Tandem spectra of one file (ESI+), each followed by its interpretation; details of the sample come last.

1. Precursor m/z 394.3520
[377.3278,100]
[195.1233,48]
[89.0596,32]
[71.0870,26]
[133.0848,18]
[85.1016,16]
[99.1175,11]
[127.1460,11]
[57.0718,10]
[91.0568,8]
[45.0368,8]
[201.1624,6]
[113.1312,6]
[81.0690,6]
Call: Ion C21H48NO5+, likely [M+NH4]+ of C21H44O5; structure open. Likely class: Organooxygen compounds. Confidence 0.92. It comes off at 8.0 min.
Possible structures for C21H44O5 [M+NH4]+ (probability): 2-[2-[2-(2-tridecoxyethoxy)ethoxy]ethoxy]ethanol, CCCCCCCCCCCCCOCCOCCOCCOCCO (0.49); 2-[2-[2-[2-(11-methyldodecoxy)ethoxy]ethoxy]ethoxy]ethanol, CC(C)CCCCCCCCCCOCCOCCOCCOCCO (0.06); something else (0.45)
Assigned peaks: 377.3278: C21H45O5+ loss of NH3; 201.1624: C15H21+; 195.1233: C8H19O5+; 99.1175: C7H15+; 85.1016: C6H13+; 81.0690: C6H9+

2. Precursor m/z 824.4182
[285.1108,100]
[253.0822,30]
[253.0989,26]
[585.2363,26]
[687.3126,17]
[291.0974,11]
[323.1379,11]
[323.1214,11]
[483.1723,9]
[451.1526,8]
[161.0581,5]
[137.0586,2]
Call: Not annotated. It comes off at 7.1 min.

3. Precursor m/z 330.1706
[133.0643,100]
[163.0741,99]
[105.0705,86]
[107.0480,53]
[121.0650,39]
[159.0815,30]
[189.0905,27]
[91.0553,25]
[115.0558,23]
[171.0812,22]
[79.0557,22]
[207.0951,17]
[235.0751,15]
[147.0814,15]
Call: Formula C19H20O4, ion [M+NH4]+. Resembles 2,2`-{Methylenebis[(4,1-phenylene)oxymethylene]}bis(oxirane) (c1cc(OCC2CO2)ccc1Cc1ccc(OCC2CO2)cc1) but not peak for peak; possibly an isomer. It comes off at 7.2 min.
Assigned peaks: 235.0751: C16H11O2+ loss of C3H13NO2; 189.0905: C12H13O2+; 171.0812: C12H11O+; 163.0741: C10H11O2+; 159.0815: C11H11O+; 147.0814: C10H11O+; 133.0643: C9H9O+; 121.0650: C8H9O+; 107.0480: C7H7O+; 91.0553: C7H7+

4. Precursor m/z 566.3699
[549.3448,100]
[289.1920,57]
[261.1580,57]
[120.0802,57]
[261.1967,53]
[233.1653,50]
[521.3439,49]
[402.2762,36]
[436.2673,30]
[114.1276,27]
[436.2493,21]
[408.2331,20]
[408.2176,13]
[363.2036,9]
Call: Composition C32H48N5O4+; not identified further. Likely class: Carboxylic acids and derivatives. Confidence 0.98. It comes off at 7.7 min.
Assigned peaks: 549.3448: C32H45N4O4+ loss of NH3; 436.2673: C25H34N5O2+; 436.2493: C27H34NO4+; 408.2331: C29H30NO+; 408.2176: C25H30NO4+; 363.2036: C18H27N4O4+; 289.1920: C17H25N2O2+; 261.1967: C16H25N2O+; 233.1653: C14H21N2O+; 120.0802: C8H10N+; 114.1276: C7H16N+

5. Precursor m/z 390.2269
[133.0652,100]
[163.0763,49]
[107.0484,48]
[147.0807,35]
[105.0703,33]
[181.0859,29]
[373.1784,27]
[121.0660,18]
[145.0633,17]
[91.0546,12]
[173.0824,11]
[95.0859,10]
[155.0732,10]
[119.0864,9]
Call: Composition C22H32NO5+; not identified further. Confidence 0.99. It comes off at 7.2 min.
Assigned peaks: 181.0859: C10H13O3+; 173.0824: C11H11NO+•; 163.0763: C10H11O2+; 147.0807: C10H11O+; 133.0652: C9H9O+; 121.0660: C8H9O+; 119.0864: C9H11+; 107.0484: C7H7O+; 105.0703: C8H9+; 95.0859: C7H11+; 91.0546: C7H7+

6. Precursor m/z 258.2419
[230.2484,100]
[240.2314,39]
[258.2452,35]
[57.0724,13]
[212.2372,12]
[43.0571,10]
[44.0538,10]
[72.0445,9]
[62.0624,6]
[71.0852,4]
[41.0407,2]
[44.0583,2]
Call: Ion C15H32NO2+, likely [M+H]+ of C15H31NO2; structure open. Likely class: Carboxylic acids and derivatives. Confidence 0.91. It comes off at 7.5 min.
Possible structures for C15H31NO2 [M+H]+ (probability): CCCCCCCCCCCCN(C=O)CCO (in silico) (0.20); something else (0.80)
Assigned peaks: 258.2452: C15H32NO2+ precursor; 240.2314: C15H30NO+ loss of H2O; 230.2484: C14H32NO+ loss of CO; 212.2372: C14H30N+ loss of CH2O2; 72.0445: C3H6NO+

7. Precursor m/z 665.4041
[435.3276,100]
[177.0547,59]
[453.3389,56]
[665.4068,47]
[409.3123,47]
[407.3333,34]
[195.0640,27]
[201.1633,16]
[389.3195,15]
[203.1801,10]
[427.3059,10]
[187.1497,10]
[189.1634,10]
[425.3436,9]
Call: Ion C40H57O8+, likely [M+H]+ of C40H56O8; structure open. Confidence 0.95. It comes off at 7.0 min.
Possible structures for C40H56O8 [M+H]+ (probability): 3-O-trans-Feruloyleuscaphic acid, COc1cc(C=CC(=O)OC2C(O)CC3(C)C(CCC4(C)C3CC=C3C5C(C(=O)O)(CCC(C)C5(C)O)CCC34C)C2(C)C)ccc1O (0.08); COc1cc(C=CC(=O)OCC2(C)C(O)CCC3(C)C2CCC2(C)C3CC=C3C4C(C(=O)O)(CCC(C)C4(C)O)CCC32C)ccc1O (0.04); something else (0.88)
Assigned peaks: 665.4068: C40H57O8+ precursor; 435.3276: C30H43O2+; 427.3059: C24H43O6+; 425.3436: C29H45O2+; 409.3123: C28H41O2+; 407.3333: C29H43O+; 389.3195: C29H41+; 203.1801: C15H23+; 201.1633: C15H21+; 195.0640: C10H11O4+; 189.1634: C14H21+; 177.0547: C10H9O3+

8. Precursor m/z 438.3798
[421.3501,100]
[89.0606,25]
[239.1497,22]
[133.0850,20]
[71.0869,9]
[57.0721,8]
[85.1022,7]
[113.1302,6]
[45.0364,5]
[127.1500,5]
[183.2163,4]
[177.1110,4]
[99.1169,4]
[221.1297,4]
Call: Ion C23H52NO6+, likely [M+NH4]+ of C23H48O6; structure open. Likely class: Organooxygen compounds. Confidence 0.99. It comes off at 7.9 min.
Possible structures for C23H48O6 [M+NH4]+ (probability): 2-[2-[2-[2-(2-tridecoxyethoxy)ethoxy]ethoxy]ethoxy]ethanol, CCCCCCCCCCCCCOCCOCCOCCOCCOCCO (0.13); CC(C)CCCCCCCCCCOCCOCCOCCOCCOCCO (0.09); CCCCCCCCCCC(C)COCCOCCOCCOCCOCCO (in silico) (0.03); something else (0.75)
Assigned peaks: 421.3501: C23H49O6+ loss of NH3; 239.1497: C10H23O6+; 85.1022: C6H13+

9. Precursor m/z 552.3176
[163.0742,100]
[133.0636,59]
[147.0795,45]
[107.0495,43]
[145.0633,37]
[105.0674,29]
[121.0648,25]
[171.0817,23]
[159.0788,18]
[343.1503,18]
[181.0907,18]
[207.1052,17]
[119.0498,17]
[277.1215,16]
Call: No confident match or formula. It comes off at 7.2 min.

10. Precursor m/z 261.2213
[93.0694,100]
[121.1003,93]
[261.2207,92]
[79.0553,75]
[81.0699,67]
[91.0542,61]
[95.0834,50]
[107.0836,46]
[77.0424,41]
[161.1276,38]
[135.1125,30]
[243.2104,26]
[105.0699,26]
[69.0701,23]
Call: Composition C18H29O+; not identified further. Confidence 1.00. It comes off at 8.0 min.
Assigned peaks: 261.2207: C18H29O+ precursor; 243.2104: C18H27+ loss of H2O; 121.1003: C9H13+; 105.0699: C8H9+; 93.0694: C7H9+; 91.0542: C7H7+; 81.0699: C6H9+; 79.0553: C6H7+; 69.0701: C5H9+

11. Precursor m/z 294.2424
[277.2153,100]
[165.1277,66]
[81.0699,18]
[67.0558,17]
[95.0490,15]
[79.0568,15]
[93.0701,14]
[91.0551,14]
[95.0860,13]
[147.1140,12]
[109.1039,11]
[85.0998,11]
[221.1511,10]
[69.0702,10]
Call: Composition C18H32NO2+; not identified further. Confidence 0.99. It comes off at 7.9 min.
Assigned peaks: 277.2153: C18H29O2+ loss of NH3; 165.1277: C11H17O+; 95.0860: C7H11+; 95.0490: C6H7O+; 93.0701: C7H9+; 91.0551: C7H7+; 81.0699: C6H9+; 69.0702: C5H9+

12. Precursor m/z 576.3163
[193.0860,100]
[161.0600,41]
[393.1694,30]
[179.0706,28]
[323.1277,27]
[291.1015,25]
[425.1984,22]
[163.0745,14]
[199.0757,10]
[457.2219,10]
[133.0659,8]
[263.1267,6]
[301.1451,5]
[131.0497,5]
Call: Ion C31H46NO9+, likely [M+NH4]+ of C31H42O9; structure open. Confidence 0.99. It comes off at 7.1 min.
Possible structures for C31H42O9 [M+NH4]+ (probability): COc1cc(C(OC)C(COC(=O)CC(C)C)Oc2ccc(C=CCOC(=O)CC(C)C)cc2OC)ccc1O (0.13); something else (0.87)
Assigned peaks: 457.2219: C26H33O7+; 301.1451: C18H21O4+; 291.1015: C19H15O3+; 263.1267: C15H19O4+; 199.0757: C13H11O2+; 193.0860: C11H13O3+; 179.0706: C10H11O3+; 163.0745: C10H11O2+; 161.0600: C10H9O2+; 133.0659: C9H9O+; 131.0497: C9H7O+

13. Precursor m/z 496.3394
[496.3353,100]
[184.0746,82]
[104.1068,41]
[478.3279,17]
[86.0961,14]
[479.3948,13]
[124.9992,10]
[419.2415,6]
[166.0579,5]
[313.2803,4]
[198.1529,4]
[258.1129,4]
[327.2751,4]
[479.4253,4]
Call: Fragments are those of a lysophosphatidylcholine. Mass fits LPC 16:0, C24H50NO7P, as [M+H]+. It comes off at 8.2 min.
Assigned peaks: 496.3353: C24H51NO7P+ precursor; 478.3279: C24H49NO6P+ loss of H2O; 124.9992: C2H6O4P+; 104.1068: C5H14NO+; 86.0961: C5H12N+

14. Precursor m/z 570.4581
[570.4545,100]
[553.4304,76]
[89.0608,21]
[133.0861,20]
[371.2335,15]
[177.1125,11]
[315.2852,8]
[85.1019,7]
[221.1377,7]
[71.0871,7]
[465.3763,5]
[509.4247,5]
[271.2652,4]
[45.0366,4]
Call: Ion C29H64NO9+, likely [M+NH4]+ of C29H60O9; structure open. Confidence 0.92. It comes off at 7.9 min.
Possible structures for C29H60O9 [M+NH4]+ (probability): CCCCCCCCCCCCCOCCOCCOCCOCCOCCOCCOCCOCCO (0.33); CC(C)CCCCCCCCCCOCCOCCOCCOCCOCCOCCOCCOCCO (0.07); something else (0.60)
Assigned peaks: 570.4545: C29H64NO9+ precursor; 553.4304: C29H61O9+ loss of NH3; 465.3763: C25H53O7+; 271.2652: C17H35O2+; 221.1377: C10H21O5+; 177.1125: C8H17O4+; 133.0861: C6H13O3+; 89.0608: C4H9O2+; 85.1019: C6H13+

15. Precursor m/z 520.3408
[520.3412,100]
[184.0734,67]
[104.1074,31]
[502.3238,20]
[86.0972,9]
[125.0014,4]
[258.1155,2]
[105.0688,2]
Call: LPC 18:2, C26H50NO7P, [M+H]+; lysophosphatidylcholine by its class-specific fragments. It comes off at 7.8 min.
Assigned peaks: 520.3412: C26H51NO7P+ precursor; 184.0734: C5H15NO4P+; 104.1074: C5H14NO+; 86.0972: C5H12N+

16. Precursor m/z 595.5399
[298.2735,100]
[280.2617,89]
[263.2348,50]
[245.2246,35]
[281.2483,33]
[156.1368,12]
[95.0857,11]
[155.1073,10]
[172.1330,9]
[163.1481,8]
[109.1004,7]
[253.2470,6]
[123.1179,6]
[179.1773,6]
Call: Composition C36H71N2O4+; not identified further. Confidence 0.99. It comes off at 7.5 min.
Assigned peaks: 298.2735: C18H36NO2+; 281.2483: C18H33O2+; 280.2617: C18H34NO+; 263.2348: C13H31N2O3+; 245.2246: C18H29+; 172.1330: C9H18NO2+; 163.1481: C12H19+; 155.1073: C9H15O2+; 123.1179: C9H15+; 109.1004: C8H13+; 95.0857: C7H11+

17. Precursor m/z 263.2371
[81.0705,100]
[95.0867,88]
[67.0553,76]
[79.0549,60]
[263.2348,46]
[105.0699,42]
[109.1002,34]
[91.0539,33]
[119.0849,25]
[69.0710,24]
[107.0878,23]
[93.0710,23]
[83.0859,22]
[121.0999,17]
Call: Composition C18H31O+; not identified further. Likely class: Fatty Acyls. Confidence 1.00. It comes off at 7.0 min.
Assigned peaks: 263.2348: C18H31O+ precursor; 119.0849: C9H11+; 109.1002: C8H13+; 105.0699: C8H9+; 95.0867: C7H11+; 93.0710: C7H9+; 91.0539: C7H7+; 83.0859: C6H11+; 81.0705: C6H9+; 79.0549: C6H7+; 69.0710: C5H9+; 67.0553: C5H7+

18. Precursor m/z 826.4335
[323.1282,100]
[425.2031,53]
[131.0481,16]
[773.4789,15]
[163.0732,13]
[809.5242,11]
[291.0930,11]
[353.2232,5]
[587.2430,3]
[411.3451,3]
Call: Not annotated. It comes off at 7.3 min.

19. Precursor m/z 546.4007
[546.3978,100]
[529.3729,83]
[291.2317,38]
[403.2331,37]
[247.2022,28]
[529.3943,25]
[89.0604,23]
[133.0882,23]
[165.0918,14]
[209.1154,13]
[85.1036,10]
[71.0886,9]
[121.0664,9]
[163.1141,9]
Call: Composition C29H56NO8+; not identified further. Confidence 1.00. It comes off at 7.6 min.
Assigned peaks: 546.3978: C29H56NO8+ precursor; 529.3729: C29H53O8+ loss of NH3; 403.2331: C20H35O8+; 291.2317: C19H31O2+; 165.0918: C10H13O2+

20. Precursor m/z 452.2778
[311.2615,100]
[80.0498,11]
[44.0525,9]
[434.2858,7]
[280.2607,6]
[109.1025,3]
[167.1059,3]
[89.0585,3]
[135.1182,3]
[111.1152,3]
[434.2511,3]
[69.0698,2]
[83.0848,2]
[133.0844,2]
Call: [M+H]+ of LPE 16:1, C21H42NO7P (rule-based lipid annotation). It comes off at 7.7 min.
Assigned peaks: 80.0498: C5H6N+

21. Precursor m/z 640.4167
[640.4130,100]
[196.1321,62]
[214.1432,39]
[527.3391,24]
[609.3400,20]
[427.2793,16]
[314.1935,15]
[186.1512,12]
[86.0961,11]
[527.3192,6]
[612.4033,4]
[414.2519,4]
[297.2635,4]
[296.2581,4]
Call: Tentative: Enniatin B (C33H57N3O9, [M+H]+), CC(C)C1OC(=O)C(C(C)C)N(C)C(=O)C(C(C)C)OC(=O)C(C(C)C)N(C)C(=O)C(C(C)C)OC(=O)C(C(C)C)N(C)C1=O, or a close isomer. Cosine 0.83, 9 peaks. It comes off at 7.3 min.
Assigned peaks: 640.4130: C33H58N3O9+ precursor; 427.2793: C22H39N2O6+; 414.2519: C21H36NO7+; 314.1935: C11H28N3O7+; 214.1432: C11H20NO3+; 196.1321: C11H18NO2+; 86.0961: C5H12N+

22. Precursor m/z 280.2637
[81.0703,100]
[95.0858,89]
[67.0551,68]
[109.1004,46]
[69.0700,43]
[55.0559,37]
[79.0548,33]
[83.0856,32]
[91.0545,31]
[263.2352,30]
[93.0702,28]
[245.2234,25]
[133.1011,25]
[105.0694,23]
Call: Composition C18H34NO+; not identified further. Confidence 1.00. It comes off at 7.3 min.
Assigned peaks: 263.2352: C18H31O+ loss of NH3; 133.1011: C10H13+; 109.1004: C8H13+; 105.0694: C8H9+; 95.0858: C7H11+; 93.0702: C7H9+; 91.0545: C7H7+; 83.0856: C6H11+; 81.0703: C6H9+; 79.0548: C6H7+; 69.0700: C5H9+; 67.0551: C5H7+

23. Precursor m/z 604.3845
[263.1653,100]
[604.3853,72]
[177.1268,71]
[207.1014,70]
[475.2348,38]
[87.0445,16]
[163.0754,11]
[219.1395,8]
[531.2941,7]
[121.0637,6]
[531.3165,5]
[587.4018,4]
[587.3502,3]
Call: Cc1cc(CCC(=O)OCCOCCOCCOC(=O)CCc2cc(C)c(O)c(C(C)(C)C)c2)cc(C(C)(C)C)c1O or a close isomer (C34H50O8, [M+NH4]+). Confidence 0.96. It comes off at 7.3 min.
Possible structures for C34H50O8 [M+NH4]+ (probability): Cc1cc(CCC(=O)OCCOCCOCCOC(=O)CCc2cc(C)c(O)c(C(C)(C)C)c2)cc(C(C)(C)C)c1O (0.40); Cc1cc(O)c(C(C)(C)C)cc1CCC(=O)OCCOCCOCCOC(=O)CCc1cc(C(C)(C)C)c(O)cc1C (0.05); something else (0.55)
Assigned peaks: 604.3853: C34H54NO8+ precursor; 531.2941: C30H43O8+ loss of C4H11N; 475.2348: C26H35O8+; 263.1653: C16H23O3+; 219.1395: C14H19O2+; 207.1014: C12H15O3+; 177.1268: C12H17O+; 163.0754: C10H11O2+; 121.0637: C8H9O+; 87.0445: C4H7O2+

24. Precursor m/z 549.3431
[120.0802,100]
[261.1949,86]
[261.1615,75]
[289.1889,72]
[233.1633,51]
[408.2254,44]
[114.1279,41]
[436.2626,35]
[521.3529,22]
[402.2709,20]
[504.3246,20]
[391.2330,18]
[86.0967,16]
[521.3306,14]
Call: Ion C32H45N4O4+, likely [M+H]+ of C32H44N4O4; structure open. Confidence 0.93. It comes off at 7.7 min.
Assigned peaks: 504.3246: C31H42N3O3+ loss of CH3NO; 408.2254: C24H30N3O3+; 391.2330: C20H31N4O4+; 261.1949: C16H25N2O+; 261.1615: C15H21N2O2+; 233.1633: C14H21N2O+; 120.0802: C8H10N+; 114.1279: C7H16N+; 86.0967: C5H12N+

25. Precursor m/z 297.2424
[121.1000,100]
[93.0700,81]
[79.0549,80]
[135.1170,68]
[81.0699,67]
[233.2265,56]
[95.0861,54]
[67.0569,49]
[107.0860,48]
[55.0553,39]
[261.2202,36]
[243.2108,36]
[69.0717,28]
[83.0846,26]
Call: Composition C18H33O3+; not identified further. Confidence 1.00. It comes off at 8.0 min.
Assigned peaks: 261.2202: C18H29O+ loss of 2 H2O; 243.2108: C18H27+ loss of 3 H2O; 233.2265: C17H29+ loss of CH2O2 + H2O; 135.1170: C10H15+; 121.1000: C9H13+; 107.0860: C8H11+; 95.0861: C7H11+; 93.0700: C7H9+; 83.0846: C6H11+; 81.0699: C6H9+; 79.0549: C6H7+; 55.0553: C4H7+

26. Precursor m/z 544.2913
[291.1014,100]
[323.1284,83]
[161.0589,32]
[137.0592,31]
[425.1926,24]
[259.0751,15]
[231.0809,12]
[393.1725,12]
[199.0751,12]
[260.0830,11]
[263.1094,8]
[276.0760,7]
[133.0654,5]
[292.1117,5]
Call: Ion C30H42NO8+, likely [M+NH4]+ of C30H38O8; structure open. Confidence 0.99. It comes off at 7.0 min.
Possible structures for C30H38O8 [M+NH4]+ (probability): COc1cc(C2Oc3c(OC)cc(C=CCOC(=O)CC(C)C)cc3C2COC(=O)CC(C)C)ccc1O (0.49); something else (0.51)
Assigned peaks: 425.1926: C25H29O6+; 323.1284: C20H19O4+; 292.1117: C22H14N+; 291.1014: C19H15O3+; 260.0830: C18H12O2+•; 259.0751: C18H11O2+; 231.0809: C17H11O+; 199.0751: C13H11O2+; 161.0589: C10H9O2+; 137.0592: C8H9O2+; 133.0654: C9H9O+

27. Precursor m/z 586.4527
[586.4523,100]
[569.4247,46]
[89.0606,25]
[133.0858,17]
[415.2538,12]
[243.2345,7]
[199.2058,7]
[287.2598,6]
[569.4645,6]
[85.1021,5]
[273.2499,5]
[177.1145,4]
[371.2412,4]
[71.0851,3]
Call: Ion C29H64NO10+, likely [M+NH4]+ of C29H60O10; structure open. Likely class: Organooxygen compounds. Confidence 0.94. It comes off at 7.6 min.
Possible structures for C29H60O10 [M+NH4]+ (probability): CCCCCCCCCCCOCCOCCOCCOCCOCCOCCOCCOCCOCCO (0.49); something else (0.51)
Assigned peaks: 586.4523: C29H64NO10+ precursor; 569.4247: C29H61O10+ loss of NH3; 415.2538: C18H39O10+; 287.2598: C17H35O3+; 199.2058: C13H27O+; 133.0858: C6H13O3+; 89.0606: C4H9O2+; 85.1021: C6H13+; 71.0851: C5H11+

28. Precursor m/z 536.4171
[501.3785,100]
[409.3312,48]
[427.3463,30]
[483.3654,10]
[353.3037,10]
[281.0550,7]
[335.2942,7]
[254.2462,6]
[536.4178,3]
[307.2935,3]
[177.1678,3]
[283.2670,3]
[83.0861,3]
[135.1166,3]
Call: Ion C28H58NO8+, likely [M+NH4]+ of C28H54O8; structure open. Confidence 0.96. It comes off at 8.1 min.
Possible structures for C28H54O8 [M+NH4]+ (probability): O=C(CCCCCCCCCCCCCCCCCCCCC(=O)OCC(O)CO)OCC(O)CO (in silico) (0.15); O=C(CCCCCCCCCCCCCCCCCCCCC(=O)OC(CO)CO)OC(CO)CO (in silico) (0.05); CC(C)CCCCCCCCCCCCCCCC(CC(=O)OCC(O)CO)C(=O)OCC(O)CO (0.05); something else (0.75)
Assigned peaks: 536.4178: C28H58NO8+ precursor; 501.3785: C28H53O7+ loss of H2O + NH3; 483.3654: C28H51O6+ loss of 2 H2O + NH3; 409.3312: C25H45O4+; 254.2462: C16H32NO+

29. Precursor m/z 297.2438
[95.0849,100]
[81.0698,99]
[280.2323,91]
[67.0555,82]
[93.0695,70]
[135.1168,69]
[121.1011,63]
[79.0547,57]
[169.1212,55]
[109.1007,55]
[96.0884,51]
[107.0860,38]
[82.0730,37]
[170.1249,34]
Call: Composition C18H33O3+; not identified further. Confidence 0.98. It comes off at 7.2 min.
Assigned peaks: 169.1212: C10H17O2+; 135.1168: C10H15+; 121.1011: C9H13+; 109.1007: C8H13+; 107.0860: C8H11+; 95.0849: C7H11+; 93.0695: C7H9+; 81.0698: C6H9+; 79.0547: C6H7+; 67.0555: C5H7+

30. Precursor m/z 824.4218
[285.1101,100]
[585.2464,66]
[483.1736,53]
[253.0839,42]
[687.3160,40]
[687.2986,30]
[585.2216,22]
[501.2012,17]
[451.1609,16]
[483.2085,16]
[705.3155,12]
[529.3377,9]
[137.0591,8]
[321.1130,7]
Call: Not annotated. It comes off at 7.0 min.

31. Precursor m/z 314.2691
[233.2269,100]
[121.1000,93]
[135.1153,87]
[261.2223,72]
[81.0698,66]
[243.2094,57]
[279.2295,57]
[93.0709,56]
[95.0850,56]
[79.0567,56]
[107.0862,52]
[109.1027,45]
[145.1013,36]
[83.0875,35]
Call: Composition C18H36NO3+; not identified further. Confidence 1.00. It comes off at 8.0 min.
Assigned peaks: 261.2223: C18H29O+ loss of 2 H2O + NH3; 243.2094: C18H27+ loss of H9NO3; 233.2269: C17H29+ loss of CH7NO3; 145.1013: C11H13+; 121.1000: C9H13+; 107.0862: C8H11+; 95.0850: C7H11+; 93.0709: C7H9+; 81.0698: C6H9+

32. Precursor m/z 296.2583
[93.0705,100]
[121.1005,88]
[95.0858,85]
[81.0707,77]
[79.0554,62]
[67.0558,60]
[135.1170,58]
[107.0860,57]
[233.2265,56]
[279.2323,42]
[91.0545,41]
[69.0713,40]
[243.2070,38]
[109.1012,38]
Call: Composition C18H34NO2+; not identified further. Confidence 0.98. It comes off at 7.5 min.
Assigned peaks: 279.2323: C18H31O2+ loss of NH3; 233.2265: C17H29+ loss of CH5NO2; 135.1170: C10H15+; 121.1005: C9H13+; 109.1012: C8H13+; 107.0860: C8H11+; 95.0858: C7H11+; 93.0705: C7H9+; 91.0545: C7H7+; 81.0707: C6H9+; 79.0554: C6H7+

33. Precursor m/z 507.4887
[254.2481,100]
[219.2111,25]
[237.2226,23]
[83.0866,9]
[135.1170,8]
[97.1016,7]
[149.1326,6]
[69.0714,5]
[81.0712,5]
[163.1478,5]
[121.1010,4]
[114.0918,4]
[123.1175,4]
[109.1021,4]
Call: Composition C32H63N2O2+; not identified further. Confidence 0.91. It comes off at 8.1 min.
Assigned peaks: 254.2481: C16H32NO+; 237.2226: C16H29O+; 219.2111: C16H27+; 163.1478: C12H19+; 149.1326: C11H17+; 135.1170: C10H15+; 121.1010: C9H13+; 114.0918: C6H12NO+; 97.1016: C7H13+; 83.0866: C6H11+

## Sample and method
Source given for the study: unidentified soil organisms
Acquired on: TripleTOF 5600
Sample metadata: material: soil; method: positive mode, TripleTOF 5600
Data set: Nitrogen deposition soil samples
